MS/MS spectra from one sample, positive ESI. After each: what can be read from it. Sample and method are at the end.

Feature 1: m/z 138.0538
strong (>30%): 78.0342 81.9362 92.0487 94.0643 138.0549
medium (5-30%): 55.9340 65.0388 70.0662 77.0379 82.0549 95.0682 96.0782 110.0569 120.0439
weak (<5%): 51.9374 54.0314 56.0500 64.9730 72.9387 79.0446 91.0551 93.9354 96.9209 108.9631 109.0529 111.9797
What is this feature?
Ion formula C7H8NO2+; adduct and structure open. tR 0.9 min.
Assigned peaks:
- 138.0549 precursor
- 120.0439 C7H6NO+ (loss of H2O)
- 94.0643 C6H8N+ (loss of CO2)
- 92.0487 C6H6N+ (loss of CH2O2)
- 78.0342 C5H4N+ (loss of C2H4O2)
- 77.0379 C6H5+ (loss of CH3NO2)
- 65.0388 C5H5+ (loss of C2H3NO2)
- 56.0500 C3H6N+ (loss of C4H2O2)

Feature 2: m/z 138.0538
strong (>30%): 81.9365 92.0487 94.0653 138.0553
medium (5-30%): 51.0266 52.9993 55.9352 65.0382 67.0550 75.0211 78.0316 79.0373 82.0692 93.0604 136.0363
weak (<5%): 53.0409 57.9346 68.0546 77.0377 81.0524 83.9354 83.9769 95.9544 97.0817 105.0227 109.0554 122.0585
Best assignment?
Ion formula C7H8NO2+; adduct and structure open. Likely class: Pyridines and derivatives. tR 0.8 min.
Assigned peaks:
- 138.0553 precursor
- 94.0653 C6H8N+ (loss of CO2)
- 92.0487 C6H6N+ (loss of CH2O2)
- 67.0550 C5H7+ (loss of C2HNO2)
- 65.0382 C5H5+ (loss of C2H3NO2)

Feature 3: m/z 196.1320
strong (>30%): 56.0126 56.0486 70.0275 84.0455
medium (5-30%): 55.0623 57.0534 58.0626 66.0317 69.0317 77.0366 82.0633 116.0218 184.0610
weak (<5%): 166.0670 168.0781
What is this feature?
Ion formula C11H18NO2+; adduct and structure open. tR 1.4 min.
Assigned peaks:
- 84.0455 C4H6NO+
- 82.0633 C5H8N+
- 70.0275 C3H4NO+
- 69.0317 C4H5O+
- 56.0486 C3H6N+
- 56.0126 C2H2NO+

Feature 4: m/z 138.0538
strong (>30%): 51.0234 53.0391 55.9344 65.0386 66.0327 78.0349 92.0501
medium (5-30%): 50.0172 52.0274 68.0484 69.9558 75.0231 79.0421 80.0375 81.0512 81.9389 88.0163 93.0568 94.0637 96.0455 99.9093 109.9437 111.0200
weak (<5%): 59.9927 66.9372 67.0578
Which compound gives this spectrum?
Ion formula C7H8NO2+; adduct and structure open. tR 0.8 min.
Assigned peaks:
- 96.0455 C5H6NO+ (loss of C2H2O)
- 94.0637 C6H8N+ (loss of CO2)
- 92.0501 C6H6N+ (loss of CH2O2)
- 78.0349 C5H4N+ (loss of C2H4O2)
- 68.0484 C4H6N+ (loss of C3H2O2)
- 66.0327 C4H4N+ (loss of C3H4O2)
- 65.0386 C5H5+ (loss of C2H3NO2)
- 53.0391 C4H5+ (loss of C3H3NO2)
- 51.0234 C4H3+ (loss of C3H5NO2)

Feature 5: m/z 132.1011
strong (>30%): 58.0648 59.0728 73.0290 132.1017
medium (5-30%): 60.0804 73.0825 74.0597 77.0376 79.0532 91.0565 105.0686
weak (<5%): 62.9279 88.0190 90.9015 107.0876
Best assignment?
Ion formula C6H14NO2+; adduct and structure open. Likely class: Organonitrogen compounds. tR 1.5 min.
Chance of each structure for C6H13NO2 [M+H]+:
- Beta-alanine betaine, C[N+](C)(C)CCC(=O)[O-], p=0.44
- none of these, p=0.56
Assigned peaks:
- 132.1017 precursor
- 79.0532 C6H7+ (loss of 2 H2O + NH3)
- 74.0597 C3H8NO+ (loss of C3H6O)
- 73.0290 C3H5O2+ (loss of C3H9N)
- 60.0804 C3H10N+ (loss of C3H4O2)
- 58.0648 C3H8N+ (loss of C3H6O2)

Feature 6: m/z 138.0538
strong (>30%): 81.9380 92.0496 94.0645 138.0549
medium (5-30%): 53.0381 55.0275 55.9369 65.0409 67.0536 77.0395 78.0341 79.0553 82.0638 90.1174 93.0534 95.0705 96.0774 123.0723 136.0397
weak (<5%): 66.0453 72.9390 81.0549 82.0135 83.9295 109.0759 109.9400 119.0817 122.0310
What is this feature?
Ion formula C7H8NO2+; adduct and structure open. Likely class: Pyridines and derivatives. tR 0.9 min.
Assigned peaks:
- 138.0549 precursor
- 94.0645 C6H8N+ (loss of CO2)
- 92.0496 C6H6N+ (loss of CH2O2)
- 82.0638 C5H8N+ (loss of C2O2)
- 79.0553 C6H7+ (loss of CHNO2)
- 78.0341 C5H4N+ (loss of C2H4O2)
- 77.0395 C6H5+ (loss of CH3NO2)
- 67.0536 C5H7+ (loss of C2HNO2)
- 53.0381 C4H5+ (loss of C3H3NO2)

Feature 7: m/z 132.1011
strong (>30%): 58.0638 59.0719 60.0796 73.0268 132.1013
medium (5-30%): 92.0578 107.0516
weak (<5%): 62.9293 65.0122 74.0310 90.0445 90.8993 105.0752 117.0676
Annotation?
Ion formula C6H14NO2+; adduct and structure open. Likely class: Organonitrogen compounds. tR 1.8 min.
Chance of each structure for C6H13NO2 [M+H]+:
- Beta-alanine betaine, C[N+](C)(C)CCC(=O)[O-], p=0.44
- none of these, p=0.56
Assigned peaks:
- 132.1013 precursor
- 73.0268 C3H5O2+ (loss of C3H9N)
- 60.0796 C3H10N+ (loss of C3H4O2)
- 58.0638 C3H8N+ (loss of C3H6O2)

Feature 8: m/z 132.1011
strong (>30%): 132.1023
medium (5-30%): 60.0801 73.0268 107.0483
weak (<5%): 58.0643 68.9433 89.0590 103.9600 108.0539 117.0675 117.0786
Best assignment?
Ion formula C6H14NO2+; adduct and structure open. tR 0.9 min.
Chance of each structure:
- Beta-alanine betaine, C[N+](C)(C)CCC(=O)[O-] as [M+H]+, p=0.30
- (2-hydroxy-3-oxopropyl)-trimethylazanium, C[N+](C)(C)CC(O)C=O as [M]+, p=0.04
- none of these, p=0.66
Assigned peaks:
- 132.1023 precursor
- 89.0590 C4H9O2+ (loss of C2H5N)
- 73.0268 C3H5O2+ (loss of C3H9N)
- 60.0801 C3H10N+ (loss of C3H4O2)
- 58.0643 C3H8N+ (loss of C3H6O2)

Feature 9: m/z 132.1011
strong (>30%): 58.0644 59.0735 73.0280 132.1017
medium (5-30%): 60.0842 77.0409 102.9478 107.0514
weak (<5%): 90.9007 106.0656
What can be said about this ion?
Ion formula C6H14NO2+; adduct and structure open. Likely class: Organonitrogen compounds. tR 1.0 min.
Chance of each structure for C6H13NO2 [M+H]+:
- Beta-alanine betaine, C[N+](C)(C)CCC(=O)[O-], p=0.44
- none of these, p=0.56
Assigned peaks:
- 132.1017 precursor
- 73.0280 C3H5O2+ (loss of C3H9N)
- 58.0644 C3H8N+ (loss of C3H6O2)

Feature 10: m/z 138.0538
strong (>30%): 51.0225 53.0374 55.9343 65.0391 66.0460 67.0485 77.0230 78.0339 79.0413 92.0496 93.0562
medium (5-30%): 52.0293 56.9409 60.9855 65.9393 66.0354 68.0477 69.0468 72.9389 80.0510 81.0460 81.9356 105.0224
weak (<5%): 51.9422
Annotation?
Ion formula C7H8NO2+; adduct and structure open. tR 0.9 min.
Assigned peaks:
- 92.0496 C6H6N+ (loss of CH2O2)
- 78.0339 C5H4N+ (loss of C2H4O2)
- 65.0391 C5H5+ (loss of C2H3NO2)
- 53.0374 C4H5+ (loss of C3H3NO2)
- 51.0225 C4H3+ (loss of C3H5NO2)

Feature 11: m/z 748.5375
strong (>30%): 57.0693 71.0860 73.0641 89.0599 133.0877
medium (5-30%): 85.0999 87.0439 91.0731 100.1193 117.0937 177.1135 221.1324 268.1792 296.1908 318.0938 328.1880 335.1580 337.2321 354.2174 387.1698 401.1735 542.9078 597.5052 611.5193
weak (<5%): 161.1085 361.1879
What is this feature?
Ion formula C36H78NO14+; adduct and structure open. Likely class: Organooxygen compounds. tR 2.3 min.
Assigned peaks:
- 328.1880 C20H26NO3+
- 221.1324 C17H17+
- 89.0599 C4H9O2+
- 87.0439 C4H7O2+
- 85.0999 C6H13+
- 73.0641 C4H9O+
- 71.0860 C5H11+
- 57.0693 C4H9+

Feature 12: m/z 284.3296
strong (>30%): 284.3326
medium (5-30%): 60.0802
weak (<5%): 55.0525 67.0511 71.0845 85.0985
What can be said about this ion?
Ion formula C19H42N+; adduct and structure open. Likely class: Organonitrogen compounds. tR 2.9 min.
Assigned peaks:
- 284.3326 precursor
- 71.0845 C5H11+
- 60.0802 C3H10N+
- 55.0525 C4H7+

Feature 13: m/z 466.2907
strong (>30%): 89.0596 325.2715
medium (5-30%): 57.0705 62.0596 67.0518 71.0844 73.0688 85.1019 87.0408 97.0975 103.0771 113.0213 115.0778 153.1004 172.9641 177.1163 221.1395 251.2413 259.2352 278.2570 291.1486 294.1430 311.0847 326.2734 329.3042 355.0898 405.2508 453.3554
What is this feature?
Lipid: LPE 17:1 (C22H44NO7P, [M+H]+). tR 2.2 min.
Assigned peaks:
- 329.3042 C20H41O3+
- 325.2715 C20H37O3+
- 294.1430 C12H25NO5P+
- 113.0213 C5H5O3+
- 89.0596 C4H9O2+
- 85.1019 C6H13+
- 71.0844 C5H11+
- 62.0596 C2H8NO+
- 57.0705 C4H9+

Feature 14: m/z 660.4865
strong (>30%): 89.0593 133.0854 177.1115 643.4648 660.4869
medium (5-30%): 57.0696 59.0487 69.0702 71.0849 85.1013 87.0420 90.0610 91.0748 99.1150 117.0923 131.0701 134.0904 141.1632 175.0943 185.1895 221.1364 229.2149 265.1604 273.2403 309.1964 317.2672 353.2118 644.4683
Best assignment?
Ion C32H70NO12+, likely [M+NH4]+ of C32H66O12; structure open. Likely class: Organooxygen compounds. tR 2.3 min.
Chance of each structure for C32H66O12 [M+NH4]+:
- CCCCCCCCCCOCCOCCOCCOCCOCCOCCOCCOCCOCCOCCOCCO, p=0.44
- none of these, p=0.56
Assigned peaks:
- 660.4869 precursor
- 643.4648 C32H67O12+ (loss of NH3)
- 353.2118 C23H29O3+
- 317.2672 C18H37O4+
- 273.2403 C16H33O3+
- 265.1604 C19H21O+
- 229.2149 C14H29O2+
- 221.1364 C10H21O5+
- 185.1895 C12H25O+
- 177.1115 C8H17O4+
- 175.0943 C8H15O4+
- 141.1632 C10H21+
- 133.0854 C6H13O3+
- 131.0701 C6H11O3+
- 117.0923 C6H13O2+
- 99.1150 C7H15+
- 91.0748 C4H11O2+
- 89.0593 C4H9O2+
- 85.1013 C6H13+
- 71.0849 C5H11+
- 69.0702 C5H9+
- 59.0487 C3H7O+
- 57.0696 C4H9+

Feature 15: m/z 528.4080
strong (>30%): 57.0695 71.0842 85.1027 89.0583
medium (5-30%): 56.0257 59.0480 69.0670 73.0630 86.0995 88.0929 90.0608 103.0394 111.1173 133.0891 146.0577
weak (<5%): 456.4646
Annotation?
Ion C26H58NO9+, likely [M+NH4]+ of C26H54O9; structure open. tR 2.4 min.
Chance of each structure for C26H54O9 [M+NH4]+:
- CCCCCCCCCCOCCOCCOCCOCCOCCOCCOCCOCCO, p=0.51
- none of these, p=0.49
Assigned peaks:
- 111.1173 C8H15+
- 103.0394 C4H7O3+
- 89.0583 C4H9O2+
- 73.0630 C4H9O+
- 71.0842 C5H11+
- 59.0480 C3H7O+
- 57.0695 C4H9+

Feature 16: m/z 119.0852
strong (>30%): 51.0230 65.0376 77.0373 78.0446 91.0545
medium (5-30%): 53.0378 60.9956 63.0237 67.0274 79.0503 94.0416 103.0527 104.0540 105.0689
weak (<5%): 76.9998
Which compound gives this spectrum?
Ion formula C9H11+; adduct and structure open. tR 2.1 min.
Assigned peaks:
- 105.0689 C8H9+ (loss of CH2)
- 103.0527 C8H7+ (loss of CH4)
- 91.0545 C7H7+ (loss of C2H4)
- 77.0373 C6H5+ (loss of C3H6)
- 65.0376 C5H5+ (loss of C4H6)
- 63.0237 C5H3+ (loss of C4H8)
- 53.0378 C4H5+ (loss of C5H6)
- 51.0230 C4H3+ (loss of C5H8)

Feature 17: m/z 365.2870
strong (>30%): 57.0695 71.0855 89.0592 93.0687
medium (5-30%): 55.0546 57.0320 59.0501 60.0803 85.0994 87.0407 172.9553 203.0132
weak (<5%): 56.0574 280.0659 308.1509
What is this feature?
Ion C19H41O6+, likely [M+H]+ of C19H40O6; structure open. tR 2.3 min.
Chance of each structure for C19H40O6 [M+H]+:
- 3,6,9,12,15-Pentaoxatetracosan-1-ol, CCCCCCCCCOCCOCCOCCOCCOCCO, p=0.30
- none of these, p=0.70
Assigned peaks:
- 93.0687 C7H9+
- 89.0592 C4H9O2+
- 85.0994 C6H13+
- 71.0855 C5H11+
- 59.0501 C3H7O+
- 57.0695 C4H9+
- 57.0320 C3H5O+
- 55.0546 C4H7+

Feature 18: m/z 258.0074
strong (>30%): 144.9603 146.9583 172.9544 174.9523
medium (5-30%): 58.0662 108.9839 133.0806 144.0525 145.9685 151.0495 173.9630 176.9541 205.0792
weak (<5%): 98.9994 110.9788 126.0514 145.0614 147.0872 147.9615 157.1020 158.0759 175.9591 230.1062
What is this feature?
Ion formula C11H10Cl2NO2+; adduct and structure open. tR 1.8 min.
Assigned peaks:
- 172.9544 C7H3Cl2O+ (loss of C4H7NO)
- 144.9603 C6H3Cl2+
- 58.0662 C3H8N+

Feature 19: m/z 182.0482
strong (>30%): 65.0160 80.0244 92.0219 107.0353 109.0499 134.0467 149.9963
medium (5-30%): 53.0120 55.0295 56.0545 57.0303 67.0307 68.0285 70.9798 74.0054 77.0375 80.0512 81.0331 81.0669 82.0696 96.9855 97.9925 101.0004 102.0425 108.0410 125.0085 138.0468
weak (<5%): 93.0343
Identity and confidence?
Ion C6H8N5S+, likely [M+H]+ of C6H7N5S; structure open. tR 1.7 min.
Chance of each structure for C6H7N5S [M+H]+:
- 6-Methylthioguanine, CSc1nc(N)nc2[nH]cnc12, p=0.16
- 2-methylsulfanyl-7H-purin-6-amine, CSc1nc(N)c2[nH]cnc2n1, p=0.12
- none of these, p=0.72
Assigned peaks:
- 134.0467 C5H4N5+ (loss of CH4S)
- 109.0499 C4H5N4+ (loss of C2H3NS)
- 107.0353 C4H3N4+ (loss of C2H5NS)
- 96.9855 C3HN2S+ (loss of C3H7N3)
- 80.0244 C3H2N3+
- 74.0054 C2H4NS+
- 55.0295 C2H3N2+
- 53.0120 C2HN2+

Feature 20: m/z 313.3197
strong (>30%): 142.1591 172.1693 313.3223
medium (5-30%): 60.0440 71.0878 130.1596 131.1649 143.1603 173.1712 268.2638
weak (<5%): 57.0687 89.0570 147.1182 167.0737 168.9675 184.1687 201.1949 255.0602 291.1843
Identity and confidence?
Ion C19H41N2O+, likely [M+H]+ of C19H40N2O; structure open. Likely class: Carboxylic acids and derivatives. tR 2.3 min.
Chance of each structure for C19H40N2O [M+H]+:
- CCCCCCCCNCCC(=O)NCCCCCCCC (in silico), p=0.10
- none of these, p=0.90
Assigned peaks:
- 313.3223 precursor
- 268.2638 C17H34NO+ (loss of C2H7N)
- 172.1693 C10H22NO+
- 142.1591 C9H20N+
- 130.1596 C8H20N+
- 60.0440 C2H6NO+
- 57.0687 C4H9+

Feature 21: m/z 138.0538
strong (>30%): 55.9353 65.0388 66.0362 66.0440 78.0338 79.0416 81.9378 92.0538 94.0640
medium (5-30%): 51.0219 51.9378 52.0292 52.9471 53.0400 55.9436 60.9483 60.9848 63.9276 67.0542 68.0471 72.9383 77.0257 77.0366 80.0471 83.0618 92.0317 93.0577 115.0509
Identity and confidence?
Ion formula C7H8NO2+; adduct and structure open. Likely class: Pyridines and derivatives. tR 0.8 min.
Assigned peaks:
- 94.0640 C6H8N+ (loss of CO2)
- 78.0338 C5H4N+ (loss of C2H4O2)
- 67.0542 C5H7+ (loss of C2HNO2)
- 65.0388 C5H5+ (loss of C2H3NO2)
- 53.0400 C4H5+ (loss of C3H3NO2)
- 51.0219 C4H3+ (loss of C3H5NO2)

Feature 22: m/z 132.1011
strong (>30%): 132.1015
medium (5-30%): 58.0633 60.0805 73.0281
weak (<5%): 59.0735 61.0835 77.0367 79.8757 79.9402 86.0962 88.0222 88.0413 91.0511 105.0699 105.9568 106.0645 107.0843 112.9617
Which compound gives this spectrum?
Ion formula C6H14NO2+; adduct and structure open. tR 1.8 min.
Chance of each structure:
- (2-hydroxy-3-oxopropyl)-trimethylazanium, C[N+](C)(C)CC(O)C=O as [M]+, p=0.18
- Beta-alanine betaine, C[N+](C)(C)CCC(=O)[O-] as [M+H]+, p=0.14
- none of these, p=0.68
Assigned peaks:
- 132.1015 precursor
- 86.0962 C5H12N+ (loss of CH2O2)
- 73.0281 C3H5O2+ (loss of C3H9N)
- 60.0805 C3H10N+ (loss of C3H4O2)
- 58.0633 C3H8N+ (loss of C3H6O2)

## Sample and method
Sample origin: Antarctic bacteria
Instrument: Agilent QTOF
Medium: ISP4
Treatment: sodium nitroprusside (SNP)
Title: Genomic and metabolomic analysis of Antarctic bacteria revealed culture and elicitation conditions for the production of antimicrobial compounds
